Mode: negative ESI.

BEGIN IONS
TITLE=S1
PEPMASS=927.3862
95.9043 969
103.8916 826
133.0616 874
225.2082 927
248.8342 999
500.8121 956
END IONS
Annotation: No confident match or formula.

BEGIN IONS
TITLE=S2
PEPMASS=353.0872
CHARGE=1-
69.0345 35
85.0293 70 C4H5O2-
93.0343 26 C6H5O-
159.0295 27
161.0238 22 C9H5O3-
179.0345 23 C9H7O4-
191.0557 999 C7H11O6-
192.0590 28
END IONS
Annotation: [M-H]-, C16H18O9, O=C(C=Cc1ccc(O)c(O)c1)OC1CC(O)(C(=O)O)CC(O)C1O, Chlorogenic Acid [level 2] Alternative with the same formula: 1-Caffeoylquinic acid (O=C(C=Cc1ccc(O)c(O)c1)OC1(C(=O)O)CC(O)C(O)C(O)C1). Belongs to Organic oxygen compounds / Organooxygen compounds.

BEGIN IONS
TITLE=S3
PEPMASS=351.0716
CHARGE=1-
87.0086 200 C3H3O3-
93.0348 580 C6H5O-
109.0295 348 C6H5O2-
133.0295 999 C8H5O2-
135.0448 321 C8H7O2-
173.0457 478 C7H9O5-
177.0190 400 C9H5O4-
191.0557 761
215.0561 460 C9H11O6-
351.0727 341 precursor
END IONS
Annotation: The ion is C16H15O9-.

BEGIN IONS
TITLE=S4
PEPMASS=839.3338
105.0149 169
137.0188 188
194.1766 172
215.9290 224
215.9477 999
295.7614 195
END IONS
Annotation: Unassigned.

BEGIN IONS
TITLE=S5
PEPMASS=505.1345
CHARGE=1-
59.0138 206 C2H3O2-
65.0033 69 C4HO-
71.0137 43 C3H3O2-
97.0292 51 C5H5O2-
135.0451 999 C8H7O2-
165.0191 492 C8H5O4-
255.0292 53
271.0246 127
300.0264 164 C15H8O7-•
301.0710 735 C16H13O6-
END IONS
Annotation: C24H25O12-; most likely C24H26O12 as [M-H]-. No structure assigned. Likely class: Flavonoids.
